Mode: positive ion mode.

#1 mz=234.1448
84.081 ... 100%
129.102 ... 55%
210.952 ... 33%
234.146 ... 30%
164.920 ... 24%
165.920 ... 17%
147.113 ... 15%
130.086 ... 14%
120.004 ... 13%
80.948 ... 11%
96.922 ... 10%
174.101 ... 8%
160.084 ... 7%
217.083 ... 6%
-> Ion C9H20N3O4+, likely [M+H]+ of C9H19N3O4; structure open. Class: Carboxylic acids and derivatives. Estimated probability 0.95. Retention 0.6 min.
Peaks: 84.081 C5H10N+ (C4H10N2O4 lost) | 129.102 C6H13N2O+ (C3H7NO3 lost) | 130.086 C6H12NO2+ (C3H8N2O2 lost) | 147.113 C6H15N2O2+ (C3H5NO2 lost) | 234.146 C9H20N3O4+ (precursor)
Possible structures for C9H19N3O4 [M+H]+ (probability): Seryl-lysine, NCCCCC(NC(=O)C(N)CO)C(=O)O 21% | Lysyl-serine, NCCCCC(N)C(=O)NC(CO)C(=O)O 19% | other 60%

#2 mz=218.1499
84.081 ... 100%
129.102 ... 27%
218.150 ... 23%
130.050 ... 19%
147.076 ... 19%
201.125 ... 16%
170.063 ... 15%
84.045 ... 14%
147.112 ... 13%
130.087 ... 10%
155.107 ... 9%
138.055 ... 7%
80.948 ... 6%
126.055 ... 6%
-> Composition C9H20N3O3+; not identified further. Estimated probability 1.00. Retention 0.6 min.
Peaks: 84.045 C4H6NO+ (C5H14N2O2 lost) | 84.081 C5H10N+ (C4H10N2O3 lost) | 126.055 C6H8NO2+ (C3H12N2O lost) | 129.102 C6H13N2O+ (C3H7NO2 lost) | 130.050 C5H8NO3+ (C4H12N2 lost) | 130.087 C6H12NO2+ (C3H8N2O lost) | 147.076 C5H11N2O3+ (C4H9N lost) | 147.112 C6H15N2O2+ (C3H5NO lost) | 218.150 C9H20N3O3+ (precursor)

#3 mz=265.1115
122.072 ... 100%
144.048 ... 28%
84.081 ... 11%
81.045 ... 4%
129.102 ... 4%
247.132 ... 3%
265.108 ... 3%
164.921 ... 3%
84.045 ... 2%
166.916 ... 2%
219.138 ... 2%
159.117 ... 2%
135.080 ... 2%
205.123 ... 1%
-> Composition C12H17N4OS+; not identified further. Class: Diazines. Estimated probability 1.00. Retention 0.6 min.
Peaks: 81.045 C4H5N2+ (C8H12N2OS lost) | 84.081 C5H10N+ (C7H7N3OS lost) | 122.072 C6H8N3+ (C6H9NOS lost) | 144.048 C6H10NOS+ (C6H7N3 lost)

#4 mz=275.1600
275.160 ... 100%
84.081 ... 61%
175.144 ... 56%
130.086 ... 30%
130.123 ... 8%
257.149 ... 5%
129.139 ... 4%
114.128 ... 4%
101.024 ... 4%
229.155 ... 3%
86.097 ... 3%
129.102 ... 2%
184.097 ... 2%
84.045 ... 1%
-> Ion C12H23N2O5+, likely [M+H]+ of C12H22N2O5; structure open. Estimated probability 0.97. Retention 0.7 min.
Peaks: 84.081 C5H10N+ (C7H13NO5 lost) | 86.097 C5H12N+ (C7H11NO5 lost) | 101.024 C4H5O3+ (C8H18N2O2 lost) | 114.128 C7H16N+ (C5H7NO5 lost) | 129.139 C7H17N2+ (C5H6O5 lost) | 130.086 C6H12NO2+ (C6H11NO3 lost) | 130.123 C7H16NO+ (C5H7NO4 lost) | 175.144 C8H19N2O2+ (C4H4O3 lost) | 229.155 C11H21N2O3+ (CH2O2 lost) | 257.149 C12H21N2O4+ (H2O lost) | 275.160 C12H23N2O5+ (precursor)
Possible structures for C12H22N2O5 [M+H]+ (probability): CN(C)CCCCC(NC(=O)CCC(=O)O)C(=O)O (in silico) 12% | other 88%

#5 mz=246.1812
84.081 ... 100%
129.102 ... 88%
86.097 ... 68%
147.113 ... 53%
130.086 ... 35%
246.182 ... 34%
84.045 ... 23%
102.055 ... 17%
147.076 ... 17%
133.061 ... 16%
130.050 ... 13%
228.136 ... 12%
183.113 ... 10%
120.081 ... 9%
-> Ion C11H24N3O3+, likely [M+H]+ of C11H23N3O3; structure open. Estimated probability 0.94. Retention 0.7 min.
Peaks: 84.045 C4H6NO+ (C7H18N2O2 lost) | 84.081 C5H10N+ (C6H14N2O3 lost) | 86.097 C5H12N+ (C6H12N2O3 lost) | 102.055 C4H8NO2+ (C7H16N2O lost) | 120.081 C8H10N+ (C3H14N2O3 lost) | 129.102 C6H13N2O+ (C5H11NO2 lost) | 130.050 C5H8NO3+ (C6H16N2 lost) | 130.086 C6H12NO2+ (C5H12N2O lost) | 133.061 C4H9N2O3+ (C7H15N lost) | 147.076 C5H11N2O3+ (C6H13N lost) | 147.113 C6H15N2O2+ (C5H9NO lost) | 183.113 C9H15N2O2+ (C2H9NO lost) | 246.182 C11H24N3O3+ (precursor)

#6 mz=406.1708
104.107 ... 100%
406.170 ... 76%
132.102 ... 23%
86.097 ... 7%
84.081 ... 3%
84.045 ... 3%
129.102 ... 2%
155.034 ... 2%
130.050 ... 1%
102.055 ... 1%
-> Precursor ion composition C17H28NO10+; no structure assigned. Retention 0.7 min.

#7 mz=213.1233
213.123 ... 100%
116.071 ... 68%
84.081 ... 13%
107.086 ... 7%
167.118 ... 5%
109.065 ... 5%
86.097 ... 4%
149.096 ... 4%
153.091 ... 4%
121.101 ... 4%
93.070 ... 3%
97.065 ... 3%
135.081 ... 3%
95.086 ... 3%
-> Ion C10H17N2O3+, likely [M+H]+ of C10H16N2O3; structure open. Class: Carboxylic acids and derivatives. Estimated probability 0.94. Retention 0.7 min.
Peaks: 84.081 C5H10N+ (C5H7NO3 lost) | 86.097 C5H12N+ (C5H5NO3 lost) | 93.070 C7H9+ (C3H8N2O3 lost) | 95.086 C7H11+ (C3H6N2O3 lost) | 97.065 C6H9O+ (C4H8N2O2 lost) | 107.086 C8H11+ (C2H6N2O3 lost) | 109.065 C7H9O+ (C3H8N2O2 lost) | 116.071 C5H10NO2+ (C5H7NO lost) | 135.081 C9H11O+ (CH6N2O2 lost) | 153.091 C9H13O2+ (CH4N2O lost) | 167.118 C9H15N2O+ (CH2O2 lost) | 213.123 C10H17N2O3+ (precursor)
Possible structures for C10H16N2O3 [M+H]+ (probability): Pro-Pro, O=C(O)C1CCCN1C(=O)C1CCCN1 32% | other 68%

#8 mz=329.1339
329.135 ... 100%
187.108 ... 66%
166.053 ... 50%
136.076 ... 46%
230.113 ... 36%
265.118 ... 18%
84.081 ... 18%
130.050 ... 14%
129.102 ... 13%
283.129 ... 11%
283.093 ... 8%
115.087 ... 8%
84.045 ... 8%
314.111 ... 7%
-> Ion formula probably C14H21N2O7+. Estimated probability 0.63. Retention 0.8 min.
Peaks: 84.045 C4H6NO+ | 84.081 C5H10N+ | 115.087 C5H11N2O+ | 129.102 C6H13N2O+ | 130.050 C5H8NO3+ (C9H13NO4 lost) | 136.076 C8H10NO+ (C6H11NO6 lost) | 166.053 C11H6N2+• | 187.108 C8H15N2O3+ (C6H6O4 lost) | 265.118 C13H17N2O4+ (CH2O2 + H2O lost) | 283.093 C12H15N2O6+ (C2H6O lost) | 283.129 C13H19N2O5+ (CH2O2 lost) | 314.111 C13H18N2O7+• | 329.135 C14H21N2O7+ (precursor)

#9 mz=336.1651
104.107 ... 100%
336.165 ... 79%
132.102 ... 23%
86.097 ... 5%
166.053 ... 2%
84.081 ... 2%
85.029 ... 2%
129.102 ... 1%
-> Formula only (level 4): ion C14H26NO8+; adduct uncertain. Retention 0.8 min.

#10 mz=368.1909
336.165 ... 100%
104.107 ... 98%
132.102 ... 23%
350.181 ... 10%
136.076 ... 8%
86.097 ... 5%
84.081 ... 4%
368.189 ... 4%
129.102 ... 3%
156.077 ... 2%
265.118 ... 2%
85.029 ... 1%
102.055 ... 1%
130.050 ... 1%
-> Precursor ion composition C15H30NO9+; no structure assigned. Retention 0.8 min.
Peaks: 86.097 C5H12N+ | 104.107 C5H14NO+ | 132.102 C6H14NO2+ | 136.076 C8H10NO+ | 336.165 C14H26NO8+ (CH4O lost) | 350.181 C15H28NO8+ (H2O lost) | 368.189 C15H30NO9+ (precursor)

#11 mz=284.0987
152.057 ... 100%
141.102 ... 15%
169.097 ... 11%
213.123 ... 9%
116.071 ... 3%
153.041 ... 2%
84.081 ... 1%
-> Ion C10H14N5O5+, likely [M+H]+ of C10H13N5O5; structure open. Estimated probability 0.92. Retention 0.9 min.
Peaks: 141.102 C7H13N2O+ (C3HN3O4 lost) | 152.057 C5H6N5O+ (C5H8O4 lost) | 169.097 C8H13N2O2+ (C2HN3O3 lost)
Possible structures for C10H13N5O5 [M+H]+ (probability): Guanosine, Nc1nc2c(ncn2C2OC(CO)C(O)C2O)c(=O)[nH]1 17% | Crotonoside, Nc1nc(O)nc2c1ncn2C1OC(CO)C(O)C1O 4% | other 79%

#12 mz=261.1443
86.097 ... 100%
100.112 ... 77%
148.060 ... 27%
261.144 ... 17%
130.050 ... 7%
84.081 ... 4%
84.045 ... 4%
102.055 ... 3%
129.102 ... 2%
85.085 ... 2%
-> Tentative: Leu-Glu (C11H20N2O5, [M+H]+), CC(C)CC(N)C(=O)NC(CCC(=O)O)C(=O)O, or a close isomer. Could also be Isoleucylglutamate (CCC(C)C(N)C(=O)NC(CCC(=O)O)C(=O)O). Retention 0.9 min.
Peaks: 84.045 C4H6NO+ (C7H15NO4 lost) | 84.081 C5H10N+ (C6H11NO5 lost) | 86.097 C5H12N+ (C6H9NO5 lost) | 102.055 C4H8NO2+ (C7H13NO3 lost) | 129.102 C6H13N2O+ (C5H8O4 lost) | 130.050 C5H8NO3+ (C6H13NO2 lost) | 148.060 C5H10NO4+ (C6H11NO lost) | 261.144 C11H21N2O5+ (precursor)

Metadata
Source given for the study: environmental samples
Instrument: Q Exactive
Sample: extract: PPL solid-phase extraction; setting: sea foam; material: seawater dissolved organic matter
Project: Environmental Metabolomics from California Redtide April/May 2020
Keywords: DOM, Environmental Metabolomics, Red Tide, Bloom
